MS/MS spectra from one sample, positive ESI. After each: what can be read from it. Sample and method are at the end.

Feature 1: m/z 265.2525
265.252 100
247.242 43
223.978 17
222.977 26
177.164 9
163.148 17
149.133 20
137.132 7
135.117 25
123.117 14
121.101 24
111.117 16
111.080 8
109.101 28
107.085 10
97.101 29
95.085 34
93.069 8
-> Ion formula C18H33O+; adduct and structure open. Likely class: Fatty Acyls. tR 1582 s.
Peaks: m/z 265.252 precursor; m/z 247.242 C18H31+ (loss of H2O); m/z 177.164 C13H21+ (loss of C5H12O); m/z 163.148 C12H19+; m/z 149.133 C11H17+; m/z 137.132 C10H17+; m/z 135.117 C10H15+; m/z 123.117 C9H15+; m/z 121.101 C9H13+; m/z 111.117 C8H15+; m/z 111.080 C7H11O+; m/z 109.101 C8H13+; m/z 107.085 C8H11+; m/z 97.101 C7H13+; m/z 95.085 C7H11+; m/z 93.069 C7H9+

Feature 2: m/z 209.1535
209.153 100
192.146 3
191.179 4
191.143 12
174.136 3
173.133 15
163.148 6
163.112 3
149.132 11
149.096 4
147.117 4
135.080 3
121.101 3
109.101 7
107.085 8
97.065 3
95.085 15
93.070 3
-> C13H21O2+; most likely C13H20O2 as [M+H]+. No structure assigned. tR 1591 s.
Peaks: m/z 209.153 precursor; m/z 191.143 C13H19O+ (loss of H2O); m/z 173.133 C13H17+ (loss of 2 H2O); m/z 163.148 C12H19+ (loss of CH2O2); m/z 163.112 C11H15O+ (loss of C2H6O); m/z 149.132 C11H17+ (loss of C2H4O2); m/z 149.096 C10H13O+ (loss of C3H8O); m/z 147.117 C11H15+ (loss of C2H6O2); m/z 135.080 C9H11O+ (loss of C4H10O); m/z 121.101 C9H13+ (loss of C4H8O2); m/z 109.101 C8H13+; m/z 107.085 C8H11+; m/z 97.065 C6H9O+; m/z 95.085 C7H11+; m/z 93.070 C7H9+

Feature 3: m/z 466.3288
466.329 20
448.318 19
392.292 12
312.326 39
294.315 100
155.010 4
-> C23H49NO6P+; most likely C23H48NO6P as [M+H]+. No structure assigned. Likely class: Glycerophospholipids. tR 1612 s.
Peaks: m/z 466.329 precursor; m/z 448.318 C23H47NO5P+ (loss of H2O); m/z 392.292 C20H43NO4P+ (loss of C3H6O2); m/z 312.326 C20H42NO+; m/z 294.315 C20H40N+; m/z 155.010 C3H8O5P+

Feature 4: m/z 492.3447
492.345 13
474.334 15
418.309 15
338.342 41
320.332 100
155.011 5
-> [M+H]+ of LPE O-20:2, C25H50NO6P. tR 1627 s.
Peaks: m/z 492.345 precursor; m/z 474.334 C25H49NO5P+ (loss of H2O); m/z 418.309 C22H45NO4P+ (loss of C3H6O2); m/z 338.342 C22H44NO+; m/z 320.332 C22H42N+; m/z 155.011 C3H8O5P+

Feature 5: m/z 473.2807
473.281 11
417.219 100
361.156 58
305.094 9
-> C28H42O4P+; most likely C28H41O4P as [M+H]+. No structure assigned. tR 1704 s.
Peaks: m/z 473.281 precursor; m/z 417.219 C24H34O4P+ (loss of C4H8); m/z 361.156 C20H26O4P+; m/z 305.094 C16H18O4P+
Chance of each structure for C28H41O4P [M+H]+: CC(C)(C)c1cc2c(c(C(C)(C)C)c1)OP(=O)(O)Oc1c-2cc(C(C)(C)C)cc1C(C)(C)C 0.49; CCCc1cc2c(c(C(C)(C)C)c1)OP(=O)(O)Oc1c(cc(CCC)cc1C(C)(C)C)CC2 0.03; other 0.48

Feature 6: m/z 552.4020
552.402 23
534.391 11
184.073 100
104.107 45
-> Lipid: LPC 20:0 (C28H58NO7P, [M+H]+). tR 1730 s.
Peaks: m/z 552.402 precursor; m/z 534.391 C28H57NO6P+ (loss of H2O); m/z 184.073 C5H15NO4P+; m/z 104.107 C5H14NO+

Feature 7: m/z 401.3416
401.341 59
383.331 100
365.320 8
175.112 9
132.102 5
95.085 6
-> Ion formula C27H45O2+; adduct and structure open. Likely class: Steroids and steroid derivatives. tR 1731 s.
Peaks: m/z 401.341 precursor; m/z 383.331 C27H43O+ (loss of H2O); m/z 365.320 C27H41+ (loss of 2 H2O); m/z 175.112 C12H15O+; m/z 95.085 C7H11+

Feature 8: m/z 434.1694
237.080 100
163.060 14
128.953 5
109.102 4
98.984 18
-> Unassigned. tR 1762 s.

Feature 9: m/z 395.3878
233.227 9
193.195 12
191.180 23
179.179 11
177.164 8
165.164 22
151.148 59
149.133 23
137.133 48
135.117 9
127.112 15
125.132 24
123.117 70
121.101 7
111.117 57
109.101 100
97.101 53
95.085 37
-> C26H51O2+; most likely C26H50O2 as [M+H]+. No structure assigned. tR 1764 s.
Peaks: m/z 193.195 C14H25+; m/z 191.180 C14H23+; m/z 179.179 C13H23+; m/z 177.164 C13H21+; m/z 165.164 C12H21+; m/z 151.148 C11H19+; m/z 149.133 C11H17+; m/z 137.133 C10H17+; m/z 135.117 C10H15+; m/z 127.112 C8H15O+; m/z 125.132 C9H17+; m/z 123.117 C9H15+; m/z 121.101 C9H13+; m/z 111.117 C8H15+; m/z 109.101 C8H13+; m/z 97.101 C7H13+; m/z 95.085 C7H11+

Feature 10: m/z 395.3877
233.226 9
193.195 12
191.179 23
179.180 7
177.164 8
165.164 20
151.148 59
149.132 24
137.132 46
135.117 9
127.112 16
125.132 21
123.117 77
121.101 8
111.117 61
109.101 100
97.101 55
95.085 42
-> C26H51O2+; most likely C26H50O2 as [M+H]+. No structure assigned. tR 1827 s.
Peaks: m/z 193.195 C14H25+; m/z 191.179 C14H23+; m/z 179.180 C13H23+; m/z 177.164 C13H21+; m/z 165.164 C12H21+; m/z 151.148 C11H19+; m/z 149.132 C11H17+; m/z 137.132 C10H17+; m/z 135.117 C10H15+; m/z 127.112 C8H15O+; m/z 125.132 C9H17+; m/z 123.117 C9H15+; m/z 121.101 C9H13+; m/z 111.117 C8H15+; m/z 109.101 C8H13+; m/z 97.101 C7H13+; m/z 95.085 C7H11+

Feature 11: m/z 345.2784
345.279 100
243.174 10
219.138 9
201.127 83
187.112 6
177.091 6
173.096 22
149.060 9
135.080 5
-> Ion formula C23H37O2+; adduct and structure open. tR 1828 s.
Peaks: m/z 345.279 precursor; m/z 243.174 C17H23O+; m/z 219.138 C14H19O2+; m/z 201.127 C14H17O+; m/z 187.112 C13H15O+; m/z 177.091 C11H13O2+; m/z 173.096 C12H13O+; m/z 149.060 C9H9O2+; m/z 135.080 C9H11O+

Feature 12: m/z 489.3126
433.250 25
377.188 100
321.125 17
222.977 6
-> C29H46O4P+; most likely C29H45O4P as [M+H]+. No structure assigned. tR 1861 s.
Peaks: m/z 433.250 C25H38O4P+ (loss of C4H8); m/z 377.188 C21H30O4P+; m/z 321.125 C17H22O4P+
Chance of each structure for C29H45O4P [M+H]+: bis(2,4-ditert-butylphenyl) methyl phosphate, COP(=O)(Oc1ccc(C(C)(C)C)cc1C(C)(C)C)Oc1ccc(C(C)(C)C)cc1C(C)(C)C 0.37; other 0.63

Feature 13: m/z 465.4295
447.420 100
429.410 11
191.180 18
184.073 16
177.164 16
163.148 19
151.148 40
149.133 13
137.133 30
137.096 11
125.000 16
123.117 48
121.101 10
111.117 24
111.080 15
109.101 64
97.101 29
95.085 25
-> Ion formula C30H57O3+; adduct and structure open. tR 1882 s.
Peaks: m/z 447.420 C30H55O2+ (loss of H2O); m/z 429.410 C30H53O+ (loss of 2 H2O); m/z 191.180 C14H23+; m/z 177.164 C13H21+; m/z 163.148 C12H19+; m/z 151.148 C11H19+; m/z 149.133 C11H17+; m/z 137.133 C10H17+; m/z 137.096 C9H13O+; m/z 123.117 C9H15+; m/z 121.101 C9H13+; m/z 111.117 C8H15+; m/z 111.080 C7H11O+; m/z 109.101 C8H13+; m/z 97.101 C7H13+; m/z 95.085 C7H11+

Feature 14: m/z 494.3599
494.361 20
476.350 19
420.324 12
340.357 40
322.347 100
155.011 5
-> [M+H]+ of LPE O-20:1, C25H52NO6P. tR 1938 s.
Peaks: m/z 494.361 precursor; m/z 476.350 C25H51NO5P+ (loss of H2O); m/z 420.324 C22H47NO4P+ (loss of C3H6O2); m/z 340.357 C22H46NO+; m/z 322.347 C22H44N+; m/z 155.011 C3H8O5P+

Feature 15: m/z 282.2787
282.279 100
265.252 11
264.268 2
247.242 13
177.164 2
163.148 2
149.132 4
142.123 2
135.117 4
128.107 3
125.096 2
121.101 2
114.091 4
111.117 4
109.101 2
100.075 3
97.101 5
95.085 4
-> Lipid FA 18:1 amide (C18H35NO, [M+H]+), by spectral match. tR 1957 s.
Peaks: m/z 282.279 precursor; m/z 265.252 C18H33O+ (loss of NH3); m/z 247.242 C18H31+ (loss of H2O + NH3); m/z 149.132 C11H17+; m/z 142.123 C8H16NO+; m/z 135.117 C10H15+; m/z 128.107 C7H14NO+; m/z 125.096 C8H13O+; m/z 121.101 C9H13+; m/z 114.091 C6H12NO+; m/z 111.117 C8H15+; m/z 109.101 C8H13+; m/z 100.075 C5H10NO+; m/z 97.101 C7H13+; m/z 95.085 C7H11+

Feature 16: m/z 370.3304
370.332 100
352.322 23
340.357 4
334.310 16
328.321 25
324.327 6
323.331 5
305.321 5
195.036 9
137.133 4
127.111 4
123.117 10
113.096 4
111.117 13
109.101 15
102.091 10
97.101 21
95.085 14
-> C22H44NO3+; most likely C22H43NO3 as [M+H]+. No structure assigned. tR 1976 s.
Peaks: m/z 370.332 precursor; m/z 352.322 C22H42NO2+ (loss of H2O); m/z 334.310 C22H40NO+ (loss of 2 H2O); m/z 328.321 C20H42NO2+ (loss of C2H2O); m/z 324.327 C21H42NO+ (loss of CH2O2); m/z 137.133 C10H17+; m/z 127.111 C8H15O+; m/z 123.117 C9H15+; m/z 113.096 C7H13O+; m/z 111.117 C8H15+; m/z 109.101 C8H13+; m/z 102.091 C5H12NO+; m/z 97.101 C7H13+; m/z 95.085 C7H11+

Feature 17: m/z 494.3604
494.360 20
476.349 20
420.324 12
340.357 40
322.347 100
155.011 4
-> [M+H]+ of LPE O-20:1, C25H52NO6P. tR 2000 s.
Peaks: m/z 494.360 precursor; m/z 476.349 C25H51NO5P+ (loss of H2O); m/z 420.324 C22H47NO4P+ (loss of C3H6O2); m/z 340.357 C22H46NO+; m/z 322.347 C22H44N+; m/z 155.011 C3H8O5P+

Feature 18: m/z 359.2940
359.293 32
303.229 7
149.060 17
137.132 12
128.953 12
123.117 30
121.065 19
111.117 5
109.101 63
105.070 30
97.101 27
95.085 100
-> Ion formula C24H39O2+; adduct and structure open. tR 2076 s.
Peaks: m/z 359.293 precursor; m/z 149.060 C9H9O2+; m/z 137.132 C10H17+; m/z 123.117 C9H15+; m/z 121.065 C8H9O+; m/z 111.117 C8H15+; m/z 109.101 C8H13+; m/z 105.070 C8H9+; m/z 97.101 C7H13+; m/z 95.085 C7H11+
Chance of each structure: 1-Phenyloctadecane-1,3-dione, CCCCCCCCCCCCCCCC(=O)CC(=O)c1ccccc1 as [M+H]+ 0.13; [(2R)-2-hydroxy-2-phenylethyl] hexadecanoate, CCCCCCCCCCCCCCCC(=O)OCC(O)c1ccccc1 as [M+H-H2O]+ 0.04; (4-ethenylphenyl) hexadecanoate, C=Cc1ccc(OC(=O)CCCCCCCCCCCCCCC)cc1 as [M+H]+ 0.03; [(Z)-2-phenylethenyl] hexadecanoate, CCCCCCCCCCCCCCCC(=O)OC=Cc1ccccc1 as [M+H]+ (in silico) 0.03; other 0.77

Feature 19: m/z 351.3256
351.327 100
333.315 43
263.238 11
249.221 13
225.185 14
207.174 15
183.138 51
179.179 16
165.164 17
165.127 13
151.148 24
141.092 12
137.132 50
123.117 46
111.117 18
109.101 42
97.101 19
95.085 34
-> Ion formula C23H43O2+; adduct and structure open. tR 2085 s.
Peaks: m/z 351.327 precursor; m/z 333.315 C23H41O+ (loss of H2O); m/z 263.238 C18H31O+ (loss of C5H12O); m/z 249.221 C17H29O+; m/z 225.185 C14H25O2+; m/z 207.174 C14H23O+; m/z 183.138 C11H19O2+; m/z 179.179 C13H23+; m/z 165.164 C12H21+; m/z 165.127 C11H17O+; m/z 151.148 C11H19+; m/z 141.092 C8H13O2+; m/z 137.132 C10H17+; m/z 123.117 C9H15+; m/z 111.117 C8H15+; m/z 109.101 C8H13+; m/z 97.101 C7H13+; m/z 95.085 C7H11+

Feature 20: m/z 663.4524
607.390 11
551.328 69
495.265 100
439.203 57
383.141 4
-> [M+H]+, C42H63O4P, CC(C)(C)c1ccc(OP(=O)(Oc2ccc(C(C)(C)C)cc2C(C)(C)C)Oc2ccc(C(C)(C)C)cc2C(C)(C)C)c(C(C)(C)C)c1, Tris(2,4-di-tert-butylphenyl)phosphate [level 2]. Belongs to Organic phosphoric acids and derivatives. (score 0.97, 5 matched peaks). tR 2091 s.
Peaks: m/z 607.390 C38H56O4P+ (loss of C4H8); m/z 551.328 C34H48O4P+; m/z 495.265 C30H40O4P+; m/z 439.203 C26H32O4P+; m/z 383.141 C22H24O4P+

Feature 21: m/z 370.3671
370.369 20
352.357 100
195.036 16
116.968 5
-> C23H48NO2+; most likely C23H47NO2 as [M+H]+. No structure assigned. tR 2127 s.
Peaks: m/z 370.369 precursor; m/z 352.357 C23H46NO+ (loss of H2O)

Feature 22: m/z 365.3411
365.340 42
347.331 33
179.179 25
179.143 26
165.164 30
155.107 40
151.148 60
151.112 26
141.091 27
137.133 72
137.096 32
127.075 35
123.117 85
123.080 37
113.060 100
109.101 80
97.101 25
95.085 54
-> Ion formula C24H45O2+; adduct and structure open. tR 2201 s.
Peaks: m/z 365.340 precursor; m/z 347.331 C24H43O+ (loss of H2O); m/z 179.179 C13H23+; m/z 179.143 C12H19O+; m/z 165.164 C12H21+; m/z 155.107 C9H15O2+; m/z 151.148 C11H19+; m/z 151.112 C10H15O+; m/z 141.091 C8H13O2+; m/z 137.133 C10H17+; m/z 137.096 C9H13O+; m/z 127.075 C7H11O2+; m/z 123.117 C9H15+; m/z 123.080 C8H11O+; m/z 113.060 C6H9O2+; m/z 109.101 C8H13+; m/z 97.101 C7H13+; m/z 95.085 C7H11+

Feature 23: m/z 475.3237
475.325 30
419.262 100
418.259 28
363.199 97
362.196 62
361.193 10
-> Not annotated. tR 2203 s.

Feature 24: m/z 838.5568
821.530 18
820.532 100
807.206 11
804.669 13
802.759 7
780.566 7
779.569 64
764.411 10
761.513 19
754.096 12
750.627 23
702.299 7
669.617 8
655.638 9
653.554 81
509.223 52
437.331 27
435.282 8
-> phosphatidylserine; PS 40:5; C46H80NO10P; [M+H]+. tR 2225 s.
Peaks: m/z 821.530 C46H78O10P+ (loss of NH3); m/z 761.513 C44H74O8P+ (loss of C2H7NO2); m/z 669.617 C45H81O3+

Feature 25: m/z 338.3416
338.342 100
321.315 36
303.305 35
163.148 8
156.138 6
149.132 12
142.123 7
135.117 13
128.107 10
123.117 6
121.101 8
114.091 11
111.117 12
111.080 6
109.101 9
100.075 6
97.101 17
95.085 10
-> Lipid FA 22:1 amide (C22H43NO, [M+H]+), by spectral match. tR 2230 s.
Peaks: m/z 338.342 precursor; m/z 321.315 C22H41O+ (loss of NH3); m/z 303.305 C22H39+ (loss of H2O + NH3); m/z 163.148 C12H19+; m/z 156.138 C9H18NO+; m/z 149.132 C11H17+; m/z 142.123 C8H16NO+; m/z 135.117 C10H15+; m/z 128.107 C7H14NO+; m/z 123.117 C9H15+; m/z 121.101 C9H13+; m/z 114.091 C6H12NO+; m/z 111.117 C8H15+; m/z 109.101 C8H13+; m/z 97.101 C7H13+

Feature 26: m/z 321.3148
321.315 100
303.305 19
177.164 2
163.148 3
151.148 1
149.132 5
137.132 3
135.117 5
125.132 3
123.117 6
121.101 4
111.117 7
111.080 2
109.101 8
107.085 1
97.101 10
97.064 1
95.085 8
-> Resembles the [M+H-H2O]+ spectrum of Lactobacillic acid (CCCCCCC1CC1CCCCCCCCCC(=O)O, m/z 279.2682); the precursor differs by +C3H6. Ion formula C22H41O+. Possibly an in-source product of scan 25. tR 2232 s.
Peaks: m/z 321.315 precursor; m/z 303.305 C22H39+ (loss of H2O); m/z 177.164 C13H21+; m/z 163.148 C12H19+; m/z 151.148 C11H19+; m/z 149.132 C11H17+; m/z 137.132 C10H17+; m/z 135.117 C10H15+; m/z 125.132 C9H17+; m/z 123.117 C9H15+; m/z 121.101 C9H13+; m/z 111.117 C8H15+; m/z 111.080 C7H11O+; m/z 109.101 C8H13+; m/z 107.085 C8H11+; m/z 97.101 C7H13+; m/z 97.064 C6H9O+; m/z 95.085 C7H11+

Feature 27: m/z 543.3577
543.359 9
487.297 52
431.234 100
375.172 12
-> C33H52O4P+; most likely C33H51O4P as [M+H]+. No structure assigned. tR 2263 s.
Peaks: m/z 543.359 precursor; m/z 487.297 C29H44O4P+ (loss of C4H8); m/z 431.234 C25H36O4P+; m/z 375.172 C21H28O4P+
Chance of each structure for C33H51O4P [M+H]+: CCC(C)OP1(=O)Oc2c(cc(C(C)(C)C)cc2C(C)(C)C)Cc2cc(C(C)(C)C)cc(C(C)(C)C)c2O1 0.14; other 0.86

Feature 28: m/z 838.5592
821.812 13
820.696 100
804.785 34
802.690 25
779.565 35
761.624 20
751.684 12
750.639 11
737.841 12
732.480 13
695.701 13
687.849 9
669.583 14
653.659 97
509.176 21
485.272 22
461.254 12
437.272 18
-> No annotation. tR 2285 s.

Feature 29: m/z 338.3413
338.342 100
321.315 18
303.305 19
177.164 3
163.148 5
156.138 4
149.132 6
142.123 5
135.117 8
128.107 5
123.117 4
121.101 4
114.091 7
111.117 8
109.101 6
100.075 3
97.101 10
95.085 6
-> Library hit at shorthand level: FA 22:1 amide | C22H43NO | [M+H]+. tR 2293 s.
Peaks: m/z 338.342 precursor; m/z 321.315 C22H41O+ (loss of NH3); m/z 303.305 C22H39+ (loss of H2O + NH3); m/z 177.164 C13H21+; m/z 163.148 C12H19+; m/z 156.138 C9H18NO+; m/z 149.132 C11H17+; m/z 142.123 C8H16NO+; m/z 135.117 C10H15+; m/z 128.107 C7H14NO+; m/z 123.117 C9H15+; m/z 121.101 C9H13+; m/z 114.091 C6H12NO+; m/z 111.117 C8H15+; m/z 109.101 C8H13+; m/z 100.075 C5H10NO+; m/z 97.101 C7H13+; m/z 95.085 C7H11+

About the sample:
Organism or sample type: Homo sapiens
MS platform: LTQ Orbitrap Velos
Run details: material: Calu-3 2B4 cells; method: lipidomics, positive mode; treatment: MERS-CoV delta16 mutant infection; time: 0 hours
Data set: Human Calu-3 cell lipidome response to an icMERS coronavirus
